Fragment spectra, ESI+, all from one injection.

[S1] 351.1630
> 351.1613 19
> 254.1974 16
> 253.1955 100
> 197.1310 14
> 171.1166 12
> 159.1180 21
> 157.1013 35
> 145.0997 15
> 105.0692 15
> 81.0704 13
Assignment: Ion formula C19H27O4S+; adduct and structure open. Class: Steroids and steroid derivatives. tR 308 s.
Peaks: 81.0704 C6H9+; 105.0692 C8H9+; 157.1013 C12H13+; 171.1166 C13H15+; 253.1955 C19H25+ (loss of H2O4S); 351.1613 C19H27O4S+ (precursor)
Candidates for C19H28O5S [M+H-H2O]+, with the chance of each: dehydroepiandrosterone sulfate, CC12CCC3C(CC=C4CC(OS(=O)(=O)O)CCC43C)C1CCC2=O, p=0.10; none of these, p=0.90

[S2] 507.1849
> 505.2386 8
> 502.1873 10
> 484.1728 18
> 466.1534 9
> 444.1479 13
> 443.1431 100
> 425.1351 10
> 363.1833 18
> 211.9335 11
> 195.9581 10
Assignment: No confident match or formula. tR 306 s.

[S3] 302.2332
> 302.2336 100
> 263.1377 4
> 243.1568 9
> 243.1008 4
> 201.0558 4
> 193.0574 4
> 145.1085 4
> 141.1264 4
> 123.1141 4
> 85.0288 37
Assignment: Ion formula C16H32NO4+; adduct and structure open. Class: Fatty Acyls. tR 288 s.
Peaks: 85.0288 C4H5O2+; 141.1264 C9H17O+; 302.2336 C16H32NO4+ (precursor)

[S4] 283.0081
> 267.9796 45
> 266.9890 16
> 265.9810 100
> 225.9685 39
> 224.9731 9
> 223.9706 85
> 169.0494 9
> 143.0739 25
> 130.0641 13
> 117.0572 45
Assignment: C11H12BrN2O2+; most likely C11H11BrN2O2 as [M+H]+. No structure assigned. Class: Indoles and derivatives. tR 186 s.
Peaks: 117.0572 C8H7N+•; 143.0739 C10H9N+•; 223.9706 C9H7BrNO+ (loss of C2H5NO); 265.9810 C11H9BrNO2+ (loss of NH3); 266.9890 C11H10BrNO2+•
Candidates for C11H11BrN2O2 [M+H]+, with the chance of each: 2-amino-3-(6-bromo-1H-indol-3-yl)propanoic acid, NC(Cc1c[nH]c2cc(Br)ccc12)C(=O)O, p=0.28; 5-Bromo-tryptophan, NC(Cc1c[nH]c2ccc(Br)cc12)C(=O)O, p=0.23; none of these, p=0.49

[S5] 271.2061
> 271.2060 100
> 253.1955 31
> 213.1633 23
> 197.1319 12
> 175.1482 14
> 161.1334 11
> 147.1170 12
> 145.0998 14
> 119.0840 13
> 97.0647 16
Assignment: Ion formula C19H27O+; adduct and structure open. tR 306 s.
Peaks: 97.0647 C6H9O+; 147.1170 C11H15+; 161.1334 C12H17+; 175.1482 C13H19+ (loss of C6H8O); 197.1319 C15H17+ (loss of C4H10O); 213.1633 C16H21+ (loss of C3H6O); 253.1955 C19H25+ (loss of H2O); 271.2060 C19H27O+ (precursor)

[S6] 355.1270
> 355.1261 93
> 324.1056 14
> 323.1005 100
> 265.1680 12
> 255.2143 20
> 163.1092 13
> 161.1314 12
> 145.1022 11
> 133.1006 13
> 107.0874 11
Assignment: C17H20N2NaO5+; most likely C17H20N2O5 as [M+Na]+. No structure assigned. This ion alone may not settle the call. tR 254 s.
Peaks: 133.1006 C10H13+; 163.1092 C9H16NaO+; 323.1005 C16H16N2NaO4+ (loss of CH4O); 355.1261 C17H20N2NaO5+ (precursor)

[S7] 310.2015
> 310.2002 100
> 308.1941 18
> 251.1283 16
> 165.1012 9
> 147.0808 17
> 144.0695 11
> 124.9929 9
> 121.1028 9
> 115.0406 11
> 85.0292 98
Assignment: Ion formula C17H28NO4+; adduct and structure open. Class: Fatty Acyls. tR 257 s.
Peaks: 85.0292 C4H5O2+; 147.0808 C10H11O+; 251.1283 C14H19O4+ (loss of C3H9N); 310.2002 C17H28NO4+ (precursor)

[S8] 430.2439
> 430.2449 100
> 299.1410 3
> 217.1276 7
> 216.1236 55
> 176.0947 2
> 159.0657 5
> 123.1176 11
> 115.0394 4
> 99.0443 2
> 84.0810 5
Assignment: C21H36NO8+; most likely C21H35NO8 as [M+H]+. No structure assigned. tR 211 s.
Peaks: 84.0810 C5H10N+; 99.0443 C5H7O2+; 115.0394 C5H7O3+; 123.1176 C9H15+; 159.0657 C7H11O4+; 216.1236 C10H18NO4+; 430.2449 C21H36NO8+ (precursor)
Candidates for C21H35NO8 [M+H]+, with the chance of each: COC(=O)CCC(=O)OCCN1C(C)(C)CC(OC(=O)CCC(=O)OC)CC1(C)C, p=0.53; none of these, p=0.47

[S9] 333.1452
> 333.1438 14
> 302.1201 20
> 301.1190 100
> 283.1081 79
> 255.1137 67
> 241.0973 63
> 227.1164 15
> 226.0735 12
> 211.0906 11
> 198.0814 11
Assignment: C17H21N2O5+; most likely C17H20N2O5 as [M+H]+. No structure assigned. tR 254 s.
Peaks: 226.0735 C13H10N2O2+•; 241.0973 C14H13N2O2+ (loss of C3H8O3); 255.1137 C15H15N2O2+ (loss of C2H6O3); 283.1081 C16H15N2O3+ (loss of CH6O2); 301.1190 C16H17N2O4+ (loss of CH4O); 333.1438 C17H21N2O5+ (precursor)

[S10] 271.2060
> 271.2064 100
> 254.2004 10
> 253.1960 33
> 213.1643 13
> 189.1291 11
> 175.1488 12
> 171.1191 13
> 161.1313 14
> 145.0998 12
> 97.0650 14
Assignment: Ion formula C19H27O+; adduct and structure open. Class: Steroids and steroid derivatives. tR 307 s.
Peaks: 97.0650 C6H9O+; 175.1488 C13H19+ (loss of C6H8O); 213.1643 C16H21+ (loss of C3H6O); 253.1960 C19H25+ (loss of H2O); 271.2064 C19H27O+ (precursor)
Candidates, with the chance of each: CC12CCC3C(C=CC4=CCCCC43C)C1CCC2=O as [M+H]+, p=0.25; Dehydroepiandrosterone, CC12CCC3C(CC=C4CC(O)CCC43C)C1CCC2=O as [M+H-H2O]+, p=0.10; CC12CCC3C(C(O)C=C4CCCCC43C)C1CCC2=O as [M+H-H2O]+, p=0.04; none of these, p=0.61

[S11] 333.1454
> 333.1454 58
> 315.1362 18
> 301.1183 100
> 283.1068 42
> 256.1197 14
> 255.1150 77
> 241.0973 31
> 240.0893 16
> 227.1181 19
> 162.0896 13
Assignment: C17H21N2O5+; most likely C17H20N2O5 as [M+H]+. No structure assigned. tR 253 s.
Peaks: 227.1181 C14H15N2O+; 240.0893 C14H12N2O2+•; 241.0973 C14H13N2O2+ (loss of C3H8O3); 283.1068 C16H15N2O3+ (loss of CH6O2); 301.1183 C16H17N2O4+ (loss of CH4O); 333.1454 C17H21N2O5+ (precursor)

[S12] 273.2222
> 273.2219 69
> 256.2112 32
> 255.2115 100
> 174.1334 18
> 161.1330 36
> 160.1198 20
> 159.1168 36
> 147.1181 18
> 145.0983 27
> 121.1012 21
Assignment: Ion formula C19H29O+; adduct and structure open. tR 283 s.
Peaks: 121.1012 C9H13+; 159.1168 C12H15+; 161.1330 C12H17+; 255.2115 C19H27+ (loss of H2O); 273.2219 C19H29O+ (precursor)

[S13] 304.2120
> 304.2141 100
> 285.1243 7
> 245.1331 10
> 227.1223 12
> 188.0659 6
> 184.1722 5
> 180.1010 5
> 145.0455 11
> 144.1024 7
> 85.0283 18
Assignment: acylcarnitine; CAR 8:0;O; C15H29NO5; [M+H]+. The places of the oxygens and of any double bond are not determined. tR 200 s.
Peaks: 85.0283 C4H5O2+; 144.1024 C7H14NO2+; 304.2141 C15H30NO5+ (precursor)

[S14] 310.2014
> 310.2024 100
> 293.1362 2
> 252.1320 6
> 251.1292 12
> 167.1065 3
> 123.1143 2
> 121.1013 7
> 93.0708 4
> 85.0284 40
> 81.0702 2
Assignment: Ion formula C17H28NO4+; adduct and structure open. Class: Fatty Acyls. tR 270 s.
Peaks: 81.0702 C6H9+; 85.0284 C4H5O2+; 93.0708 C7H9+; 121.1013 C9H13+; 167.1065 C10H15O2+; 310.2024 C17H28NO4+ (precursor)

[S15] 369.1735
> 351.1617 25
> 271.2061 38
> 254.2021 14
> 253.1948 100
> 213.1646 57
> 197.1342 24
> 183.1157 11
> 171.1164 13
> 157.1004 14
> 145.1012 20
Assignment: dehydroepiandrosterone sulfate, C19H28O5S, [M+H]+, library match (level 2). SMILES CC12CCC3C(CC=C4CC(OS(=O)(=O)O)CCC43C)C1CCC2=O Isomers are not excluded. (Steroids and steroid derivatives). tR 305 s.
Peaks: 145.1012 C11H13+; 157.1004 C12H13+; 171.1164 C13H15+; 213.1646 C16H21+; 271.2061 C19H27O+ (loss of H2O4S); 351.1617 C19H27O4S+ (loss of H2O)

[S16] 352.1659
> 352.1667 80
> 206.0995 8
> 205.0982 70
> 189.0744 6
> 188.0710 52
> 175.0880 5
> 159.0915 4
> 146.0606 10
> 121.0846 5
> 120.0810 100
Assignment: H-phe-trp-oh, C20H21N3O3, [M+H]+, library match (level 2). SMILES NC(Cc1ccccc1)C(=O)NC(Cc1c[nH]c2ccccc12)C(=O)O. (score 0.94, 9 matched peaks). tR 206 s.
Peaks: 120.0810 C8H10N+ phenylalanine immonium; 146.0606 C9H8NO+; 159.0915 C10H11N2+ tryptophan immonium; 188.0710 C11H10NO2+; 352.1667 C20H22N3O3+ (precursor)

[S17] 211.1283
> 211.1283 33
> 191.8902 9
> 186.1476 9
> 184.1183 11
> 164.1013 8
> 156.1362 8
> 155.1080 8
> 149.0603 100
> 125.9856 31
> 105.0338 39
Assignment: Unassigned. tR 236 s.

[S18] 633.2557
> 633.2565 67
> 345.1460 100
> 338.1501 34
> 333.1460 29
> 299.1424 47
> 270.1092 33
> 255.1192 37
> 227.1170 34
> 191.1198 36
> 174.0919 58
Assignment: Not annotated. tR 298 s.

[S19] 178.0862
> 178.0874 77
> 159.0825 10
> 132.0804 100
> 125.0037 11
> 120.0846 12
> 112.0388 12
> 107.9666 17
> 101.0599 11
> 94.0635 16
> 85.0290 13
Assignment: C10H12NO2+; most likely C10H11NO2 as [M+H]+. No structure assigned. tR 192 s.
Peaks: 85.0290 C4H5O2+ (loss of C6H7N); 101.0599 C5H9O2+ (loss of C5H3N); 112.0388 C5H6NO2+ (loss of C5H6); 132.0804 C9H10N+ (loss of CH2O2); 178.0874 C10H12NO2+ (precursor)

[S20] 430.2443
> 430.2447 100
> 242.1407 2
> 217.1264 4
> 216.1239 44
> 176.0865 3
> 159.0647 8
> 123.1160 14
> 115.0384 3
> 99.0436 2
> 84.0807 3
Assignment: C21H36NO8+; most likely C21H35NO8 as [M+H]+. No structure assigned. tR 213 s.
Peaks: 84.0807 C5H10N+; 99.0436 C5H7O2+; 115.0384 C5H7O3+; 123.1160 C9H15+; 159.0647 C7H11O4+; 216.1239 C10H18NO4+; 430.2447 C21H36NO8+ (precursor)
Candidates for C21H35NO8 [M+H]+, with the chance of each: COC(=O)CCC(=O)OCCN1C(C)(C)CC(OC(=O)CCC(=O)OC)CC1(C)C, p=0.52; none of these, p=0.48

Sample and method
Sample origin: Homo sapiens
Acquired on: maXis 4G
Study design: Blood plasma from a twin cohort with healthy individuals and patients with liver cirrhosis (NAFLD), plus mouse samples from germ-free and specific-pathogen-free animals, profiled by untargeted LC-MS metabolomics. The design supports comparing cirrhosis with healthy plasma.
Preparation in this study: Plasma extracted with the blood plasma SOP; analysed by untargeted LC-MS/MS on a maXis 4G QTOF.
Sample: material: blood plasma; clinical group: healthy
Dataset: Nobel twin study blood plasma
